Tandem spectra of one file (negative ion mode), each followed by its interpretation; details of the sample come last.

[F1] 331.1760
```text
59.0138 / 100 = C2H3O2-
87.0087 / 11 = C3H3O3-
99.9283 / 9
271.1194 / 18 = C13H19O6- (C3H8O lost)
```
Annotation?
Ion formula C16H27O7-; adduct and structure open. Retention time: 3.5 min. Collision energy 30.

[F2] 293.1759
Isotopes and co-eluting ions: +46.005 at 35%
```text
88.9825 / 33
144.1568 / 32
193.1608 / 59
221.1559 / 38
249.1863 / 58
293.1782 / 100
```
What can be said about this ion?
Unknown. Retention time: 3.5 min. Collision energy 30.

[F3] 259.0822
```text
59.0139 / 65 = C2H3O2-
73.0296 / 14 = C3H5O2-
87.0087 / 100 = C3H3O3-
111.0811 / 20 = C7H11O-
143.0719 / 18 = C7H11O3-
206.0287 / 15
219.1581 / 18
259.0861 / 23
```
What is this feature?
Ion formula C11H15O7-; adduct and structure open. Retention time: 3.5 min. Collision energy 30.

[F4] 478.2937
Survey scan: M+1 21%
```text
59.0138 / 2
61.9883 / 3
196.0381 / 10 = C5H11NO5P-
214.0487 / 2
281.2488 / 100 = C18H33O2-
282.2520 / 2
478.2945 / 15 = C23H45NO7P- precursor
```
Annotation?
Lipid: LPE 18:1 (C23H46NO7P, [M-H]-). The chain is known only by its carbons and double bonds. Retention time: 3.5 min. Collision energy 30.

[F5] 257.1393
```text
59.0138 / 42 = C2H3O2-
87.0087 / 32 = C3H3O3-
153.0923 / 54 = C9H13O2-
155.0724 / 23
213.0699 / 23
213.1119 / 27
257.1398 / 100 = C13H21O5- precursor
```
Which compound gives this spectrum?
Ion formula C13H21O5-; adduct and structure open. Retention time: 3.5 min. Collision energy 30.

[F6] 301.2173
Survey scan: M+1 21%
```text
59.0138 / 12 = C2H3O2-
67.0552 / 1
83.0501 / 1 = C5H7O-
93.0712 / 1
107.0868 / 1
117.0711 / 1
121.1022 / 1
135.1174 / 2 = C10H15-
149.1333 / 1
151.1492 / 2
161.1344 / 1
163.0760 / 1
163.1497 / 1
177.0919 / 1
203.1804 / 8 = C15H23- (C5H6O2 lost)
223.1710 / 2
229.1980 / 2
257.1921 / 1
257.2276 / 33 = C19H29- (CO2 lost)
257.2631 / 1
283.2065 / 2
301.2173 / 100 = C20H29O2- precursor
```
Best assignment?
C20H30O2, [M-H]-: FA 20:5 or an isomer (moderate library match). Retention time: 3.5 min. Collision energy 30.

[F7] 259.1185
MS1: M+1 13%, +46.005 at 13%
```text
57.0346 / 20 = C3H5O-
59.0138 / 55 = C2H3O2-
87.0087 / 80 = C3H3O3-
99.0455 / 27 = C5H7O2-
243.9687 / 13
259.1195 / 100 = C12H19O6- precursor
```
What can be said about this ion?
Ion formula C12H19O6-; adduct and structure open. Retention time: 3.5 min. Collision energy 30.

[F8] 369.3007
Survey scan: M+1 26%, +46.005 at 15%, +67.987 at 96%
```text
59.0138 / 11 = C2H3O2-
161.9995 / 6
351.2911 / 14 = C22H39O3- (H2O lost)
369.3025 / 100 = C22H41O4- precursor
```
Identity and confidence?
Ion formula C22H41O4-; adduct and structure open. Retention time: 3.5 min. Collision energy 30.

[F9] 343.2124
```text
59.0139 / 100 = C2H3O2-
91.9952 / 23
113.0610 / 36 = C6H9O2-
298.9286 / 25
```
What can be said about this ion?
Ion formula C18H31O6-; adduct and structure open. Retention time: 3.5 min. Collision energy 30.

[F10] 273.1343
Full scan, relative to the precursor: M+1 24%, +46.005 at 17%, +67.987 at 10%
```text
57.0346 / 30 = C3H5O-
59.0139 / 79 = C2H3O2-
87.0089 / 55 = C3H3O3-
169.0882 / 21
173.0467 / 25
213.0777 / 92 = C10H13O5- (C3H8O lost)
273.1353 / 100 = C13H21O6- precursor
```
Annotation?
Ion formula C13H21O6-; adduct and structure open. Retention time: 3.6 min. Collision energy 30.

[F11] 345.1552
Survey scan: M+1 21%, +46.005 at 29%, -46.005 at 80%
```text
59.0139 / 100 = C2H3O2-
87.0090 / 21 = C3H3O3-
113.0610 / 19 = C6H9O2-
121.0540 / 15
184.8376 / 17
212.1139 / 19
298.8327 / 17
```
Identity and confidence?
Ion formula C16H25O8-; adduct and structure open. Retention time: 3.6 min. Collision energy 30.

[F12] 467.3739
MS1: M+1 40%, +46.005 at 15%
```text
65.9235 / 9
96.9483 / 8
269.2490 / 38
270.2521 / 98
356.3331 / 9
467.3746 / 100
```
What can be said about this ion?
Not annotated. Retention time: 3.6 min. Collision energy 30.

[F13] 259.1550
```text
59.0139 / 77 = C2H3O2-
73.0297 / 18 = C3H5O2-
87.0087 / 100 = C3H3O3-
99.0448 / 20 = C5H7O2-
128.1136 / 15
129.0554 / 16 = C6H9O3-
143.0706 / 21 = C7H11O3-
259.1552 / 37 = C13H23O5- precursor
```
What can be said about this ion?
Ion formula C13H23O5-; adduct and structure open. Retention time: 3.6 min. Collision energy 30.

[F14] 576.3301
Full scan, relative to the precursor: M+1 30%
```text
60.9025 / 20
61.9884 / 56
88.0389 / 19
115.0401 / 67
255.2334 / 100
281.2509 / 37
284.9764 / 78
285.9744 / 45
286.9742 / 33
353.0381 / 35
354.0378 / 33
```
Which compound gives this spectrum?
No annotation. Retention time: 3.6 min. Collision energy 30.

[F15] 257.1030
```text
57.0342 / 51 = C3H5O-
87.0086 / 96 = C3H3O3-
153.0927 / 86 = C9H13O2-
155.0711 / 45 = C8H11O3-
213.1124 / 73 = C11H17O4- (CO2 lost)
257.1063 / 100
```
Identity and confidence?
Ion formula C12H17O6-; adduct and structure open. Retention time: 3.6 min. Collision energy 30.

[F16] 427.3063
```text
59.0139 / 100 = C2H3O2-
87.0085 / 49 = C3H3O3-
100.0866 / 28
173.0658 / 28
380.9853 / 31
```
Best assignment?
Ion formula C24H43O6-; adduct and structure open. Retention time: 3.6 min. Collision energy 30.

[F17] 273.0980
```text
59.0140 / 80 = C2H3O2-
87.0088 / 50 = C3H3O3-
169.0872 / 18 = C9H13O3-
213.0764 / 100 = C10H13O5- (C2H4O2 lost)
273.0974 / 76 = C12H17O7- precursor
```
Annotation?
Ion formula C12H17O7-; adduct and structure open. Retention time: 3.6 min. Collision energy 30.

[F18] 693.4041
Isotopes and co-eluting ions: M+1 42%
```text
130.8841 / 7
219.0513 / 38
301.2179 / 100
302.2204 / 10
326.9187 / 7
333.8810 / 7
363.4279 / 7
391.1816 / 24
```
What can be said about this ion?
No confident match or formula. Retention time: 3.6 min. Collision energy 30.

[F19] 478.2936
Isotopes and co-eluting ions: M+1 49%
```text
59.0139 / 10 = C2H3O2-
61.9885 / 6
92.0362 / 6 = C2H6NO3-
119.9376 / 5
196.0393 / 8
281.2485 / 100 = C18H33O2-
301.2162 / 10
446.0967 / 6
478.2963 / 14 = C23H45NO7P- precursor
```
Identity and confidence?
LPE 18:1, C23H46NO7P, [M-H]-; lysophosphatidylethanolamine by its class-specific fragments. Double-bond position and branching are not determined. Retention time: 3.6 min. Collision energy 30.

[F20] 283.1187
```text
57.0346 / 77 = C3H5O-
59.0139 / 55 = C2H3O2-
81.0343 / 60 = C5H5O-
83.0499 / 100 = C5H7O-
99.0452 / 61 = C5H7O2-
152.8536 / 53
183.0672 / 58 = C9H11O4-
```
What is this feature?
Ion formula C14H19O6-; adduct and structure open. Retention time: 3.6 min. Collision energy 30.

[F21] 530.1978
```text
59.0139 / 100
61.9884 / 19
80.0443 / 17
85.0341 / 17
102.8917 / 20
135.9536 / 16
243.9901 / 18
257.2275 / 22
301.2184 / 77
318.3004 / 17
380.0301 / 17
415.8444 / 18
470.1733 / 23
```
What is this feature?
Unknown. Retention time: 3.6 min. Collision energy 30.

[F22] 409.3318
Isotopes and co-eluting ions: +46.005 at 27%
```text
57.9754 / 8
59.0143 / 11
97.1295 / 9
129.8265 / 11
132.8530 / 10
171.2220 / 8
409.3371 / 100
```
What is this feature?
No annotation. Retention time: 3.6 min. Collision energy 30.

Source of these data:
Acquired on: Thermo Orbitrap ID-X Tribrid
Preparation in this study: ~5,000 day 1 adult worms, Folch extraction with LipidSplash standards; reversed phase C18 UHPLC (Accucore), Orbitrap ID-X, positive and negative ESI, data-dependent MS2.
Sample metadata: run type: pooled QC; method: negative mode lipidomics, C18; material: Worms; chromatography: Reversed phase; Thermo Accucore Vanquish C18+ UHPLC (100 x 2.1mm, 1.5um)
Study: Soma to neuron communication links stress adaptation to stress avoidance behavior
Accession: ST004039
